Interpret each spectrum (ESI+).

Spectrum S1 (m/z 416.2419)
84.0443|243 C4H6NO+, 102.0549|481 C4H8NO2+, 119.0853|268 C9H11+, 120.0654|426 C4H10NO3+, 135.0439|286 C8H7O2+, 152.0339|423 C7H6NO3+, 159.1166|246 C12H15+, 170.0446|330 C7H8NO4+, 173.1324|397 C13H17+, 188.0551|1000 C7H10NO5+, 213.1636|280 C16H21+, 229.1946|376 C17H25+, 271.2053|550 C19H27O+, 398.2296|327
Interpretation: The ion is C24H34NO5+. Confidence 0.99. RT 5.4 min.

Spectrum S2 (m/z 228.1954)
55.0544|152 C4H7+, 67.0542|286 C5H7+, 69.0698|206 C5H9+, 81.0697|415 C6H9+, 83.0854|469 C6H11+, 95.0853|1000 C7H11+, 97.1010|333 C7H13+, 109.1010|711 C8H13+, 119.0853|173 C9H11+, 133.1009|205 C10H13+ loss of C3H13NO2, 175.1478|780 C13H19+ loss of 2 H2O + NH3, 193.1584|395 C13H21O+ loss of H2O + NH3, 211.1688|139 C13H23O2+ loss of NH3, 228.1955|178 C13H26NO2+ (precursor)
Interpretation: The ion is C13H26NO2+. Confidence 1.00. RT 5.5 min.

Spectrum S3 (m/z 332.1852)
107.0854|23 C8H11+, 109.1010|31 C8H13+, 135.1167|26 C10H15+, 163.1480|26 C12H19+, 182.0445|80 C8H8NO4+, 188.0552|28, 210.0758|30 C10H12NO4+, 269.0801|24, 273.0754|51, 285.0752|25, 289.0486|30, 304.1901|66 C18H26NO3+ loss of CO, 314.1751|24 C19H24NO3+ loss of H2O, 332.1850|1000 C19H26NO4+ (precursor)
Interpretation: The ion is C19H26NO4+. Confidence 0.92. RT 5.4 min.

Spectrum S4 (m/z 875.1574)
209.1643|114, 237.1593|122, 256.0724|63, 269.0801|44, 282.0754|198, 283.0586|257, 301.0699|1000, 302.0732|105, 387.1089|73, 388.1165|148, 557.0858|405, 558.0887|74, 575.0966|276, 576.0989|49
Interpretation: Unassigned. RT 5.4 min.

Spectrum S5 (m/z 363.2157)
81.0698|211 C6H9+, 95.0490|193 C6H7O+, 95.0854|250 C7H11+, 107.0854|234 C8H11+, 123.0438|818 C7H7O2+, 141.0544|249 C7H9O3+, 201.0907|233 C13H13O2+, 205.1584|277 C14H21O+, 223.1688|520 C14H23O2+, 299.1999|173 C20H27O2+ loss of CH2O2 + H2O, 309.1844|339 C21H25O2+ loss of 3 H2O, 327.1948|537 C21H27O3+ loss of 2 H2O, 345.2051|855 C21H29O4+ loss of H2O, 363.2157|1000 C21H31O5+ (precursor)
Interpretation: Likely formula C21H30O5 ([M+H]+, ion C21H31O5+). Confidence 0.97. RT 5.4 min.
Chance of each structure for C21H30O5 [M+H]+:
0.08 Tricycloalternarene K, CC(CCCC(C)C1=CCC2(C)OC3=C(CC12)C(=O)CCC3O)C(=O)O
0.04 CC(CCCC(C)C1=CCC2(C)OC3=C(CC12)C(=O)C(O)CC3)C(=O)O
0.03 CC(C=O)=CCCC(C)C1=CCC(C)(O)C1CC1=C(O)CCC(O)C1=O
0.85 none of these

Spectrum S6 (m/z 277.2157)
67.0542|176 C5H7+, 81.0697|262 C6H9+, 93.0697|375 C7H9+, 95.0854|228 C7H11+, 105.0697|155 C8H9+, 107.0853|251 C8H11+, 121.1010|225, 133.1009|193 C10H13+, 135.1166|160 C10H15+, 147.1165|201 C11H15+, 149.1322|158 C11H17+, 231.0649|172, 259.0597|197, 277.2156|1000 C18H29O2+ (precursor)
Interpretation: The ion is C18H29O2+. Confidence 1.00. RT 5.3 min.

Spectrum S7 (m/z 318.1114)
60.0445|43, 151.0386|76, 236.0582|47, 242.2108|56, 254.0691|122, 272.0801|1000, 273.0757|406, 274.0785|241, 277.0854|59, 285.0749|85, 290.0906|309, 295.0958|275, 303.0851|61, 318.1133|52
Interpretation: Unknown. RT 5.5 min.

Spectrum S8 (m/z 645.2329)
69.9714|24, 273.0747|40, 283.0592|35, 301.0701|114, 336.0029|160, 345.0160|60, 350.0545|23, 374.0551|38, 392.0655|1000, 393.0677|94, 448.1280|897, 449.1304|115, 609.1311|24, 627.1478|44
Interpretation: No annotation. RT 5.3 min.

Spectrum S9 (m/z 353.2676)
67.0542|420 C5H7+, 81.0698|635 C6H9+, 93.0698|312 C7H9+, 95.0854|531 C7H11+, 107.0854|313 C8H11+, 109.1010|332 C8H13+, 121.1010|367, 123.1166|223 C9H15+, 135.1165|321 C10H15+, 149.1323|257 C11H17+, 173.1323|210 C13H17+, 243.2104|308 C18H27+, 261.2208|1000 C18H29O+ loss of C3H8O3, 353.2686|297 C21H37O4+ (precursor)
Interpretation: Lipid MG 18:3 (C21H36O4, [M+H]+); chains and positions are not fixed. Confidence 0.93. RT 5.3 min.

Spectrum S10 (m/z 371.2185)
163.0362|461 C7H8NaO3+, 164.0396|18, 204.0627|12, 231.1715|279 C14H24NaO+, 232.1747|25, 371.2183|1000 C21H32NaO4+ (precursor)
Interpretation: Likely formula C21H32O4 ([M+Na]+, ion C21H32NaO4+). Confidence 0.91. RT 5.5 min.
Chance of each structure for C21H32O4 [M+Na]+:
0.06 ACTG toxin B, CC(C)=CCC=C(C)C1CCC(C)(O)C1CC1=C(O)CCC(O)C1=O
0.06 CC(C)=CCCC(C)C1(O)CCC2(C)OC3=C(CC21)C(=O)C(O)CC3
0.04 Tricycloalternarene I, CC(C)=CCCC(C)(O)C1CCC2(C)OC3=C(CC12)C(=O)C(O)CC3
0.84 none of these

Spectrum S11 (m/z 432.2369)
74.0599|446 C3H8NO+, 102.0548|336 C4H8NO2+, 119.0854|377 C9H11+, 120.0653|1000 C4H10NO3+, 135.0802|207 C9H11O+, 225.1636|192 C17H21+, 227.1428|204 C16H19O+, 249.1632|216 C19H21+, 267.1739|585 C19H23O+, 269.1897|191 C19H25O+, 285.1844|993 C19H25O2+, 313.1789|289 C20H25O3+, 341.0834|311, 414.2267|926 C24H32NO5+ loss of H2O
Interpretation: The ion is C24H34NO6+. Confidence 1.00. RT 5.5 min.

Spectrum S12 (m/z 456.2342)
86.0963|40 C5H12N+, 142.0472|100 C4H9NNaO3+, 210.0369|48 C7H9NNaO5+, 311.1975|64 C19H28NaO2+, 315.0314|41, 345.0416|20, 355.1871|19 C20H28NaO4+, 357.0428|18, 394.2389|26, 412.2084|34 C22H31NNaO5+ loss of C2H4O, 413.1049|24, 420.2133|23, 438.2232|100 C24H33NNaO5+ loss of H2O, 456.2343|1000 C24H35NNaO6+ (precursor)
Interpretation: Likely formula C24H35NO6 ([M+Na]+, ion C24H35NNaO6+). Confidence 0.93. RT 5.4 min.

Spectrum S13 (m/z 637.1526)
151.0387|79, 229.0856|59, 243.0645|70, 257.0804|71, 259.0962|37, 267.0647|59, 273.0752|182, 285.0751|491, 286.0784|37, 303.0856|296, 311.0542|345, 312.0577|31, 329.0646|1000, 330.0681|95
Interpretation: Unassigned. RT 5.4 min.

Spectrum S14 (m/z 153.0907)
79.0541|152 C6H7+ loss of C3H6O2, 83.0490|155 C5H7O+ loss of C4H6O, 93.0697|994 C7H9+ loss of C2H4O2, 107.0853|339 C8H11+ loss of CH2O2, 110.0599|487, 111.0439|152 C6H7O2+ loss of C3H6, 111.0802|413 C7H11O+ loss of C2H2O, 112.0391|171, 115.0387|146, 125.0595|313 C7H9O2+ loss of C2H4, 125.0959|244 C8H13O+ loss of CO, 135.0802|580 C9H11O+ loss of H2O, 136.0391|147, 153.0907|1000 C9H13O2+ (precursor)
Interpretation: The ion is C9H13O2+. Confidence 1.00. RT 5.4 min.

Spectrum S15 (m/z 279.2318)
67.0542|752 C5H7+, 81.0698|1000 C6H9+, 93.0697|176 C7H9+, 95.0854|997 C7H11+, 107.0854|204 C8H11+, 109.1010|535 C8H13+, 121.1010|169, 123.1165|298 C9H15+, 137.1324|195 C10H17+, 149.0230|323, 217.0858|177, 219.0617|229, 261.0752|181, 279.2311|729 C18H31O2+ (precursor)
Interpretation: The ion is C18H31O2+. Confidence 1.00. RT 5.3 min.

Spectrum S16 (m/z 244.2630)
57.0701|144 C4H9+, 62.0602|216 C2H8NO+, 70.0650|10 C4H8N+, 71.0855|125 C5H11+, 85.1010|72 C6H13+, 114.0548|27, 120.0808|8, 132.0653|10, 203.1430|8, 244.2631|1000 C15H34NO+ (precursor)
Interpretation: The ion is C15H34NO+. Confidence 1.00. RT 5.4 min.

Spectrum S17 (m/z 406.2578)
81.0697|245 C6H9+, 95.0855|256 C7H11+, 107.0854|161 C8H11+, 109.1011|321 C8H13+, 121.1010|205, 123.0437|472 C7H7O2+, 147.1165|180 C11H15+, 154.0497|337 C7H8NO3+, 203.1426|185 C14H19O+, 210.1124|292 C11H16NO3+, 297.1832|196, 325.1798|251 C21H25O3+ loss of C2H11NO2, 343.1898|1000 C21H27O4+ loss of C2H9NO, 361.1993|437 C21H29O5+ loss of C2H7N
Interpretation: The ion is C23H36NO5+. Confidence 0.99. RT 5.3 min.

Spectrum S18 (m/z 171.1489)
72.0443|347 C3H6NO+ loss of C6H13N, 83.0853|106 C6H11+ loss of C3H8N2O, 84.0443|60 C4H6NO+ loss of C5H13N, 89.0708|635 C3H9N2O+ loss of C6H10, 100.1119|179 C6H14N+ loss of C3H5NO, 109.1010|66 C8H13+ loss of CH6N2O, 111.0439|57, 129.0698|75, 130.0497|83, 142.1462|64, 143.0854|92, 148.9767|86, 153.0908|64, 171.1489|1000 C9H19N2O+ (precursor)
Interpretation: Likely formula C9H18N2O ([M+H]+, ion C9H19N2O+). Confidence 0.98. RT 5.4 min.

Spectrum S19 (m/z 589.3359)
95.0854|80 C7H11+, 107.0854|68 C8H11+, 109.0282|85 C6H5O2+, 121.1009|70, 127.0387|85 C6H7O3+, 135.1166|93 C10H15+, 147.1165|79 C11H15+, 187.0598|80 C8H11O5+, 215.1789|68 C16H23+, 231.1375|86 C15H19O2+, 349.2517|129 C25H33O+, 367.2621|372 C25H35O2+, 385.2727|1000 C25H37O3+, 386.2760|152
Interpretation: Likely formula C33H48O9 ([M+H]+, ion C33H49O9+). Confidence 0.91. RT 5.3 min.

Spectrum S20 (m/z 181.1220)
67.0542|117 C5H7+, 79.0541|173 C6H7+, 81.0698|444 C6H9+, 93.0697|246 C7H9+ loss of C4H8O2, 107.0854|137 C8H11+ loss of C3H6O2, 119.0854|120 C9H11+ loss of C2H6O2, 120.0443|38, 121.0649|41 C8H9O+ loss of C3H8O, 121.1010|1000, 122.1043|54, 135.1166|342 C10H15+ loss of CH2O2, 145.1009|250 C11H13+ loss of 2 H2O, 163.1114|346 C11H15O+ loss of H2O, 181.1218|140 C11H17O2+ (precursor)
Interpretation: Likely formula C11H16O2 ([M+H]+, ion C11H17O2+). Confidence 0.88. RT 5.4 min.

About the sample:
Organism: Alternaria
Instrument: Q Exactive
Time: 3 weeks
Material: fungal culture extract
Extract: ethyl acetate
Method: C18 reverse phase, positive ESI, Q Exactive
Title: Chemical and Genetic Fungal Diversity
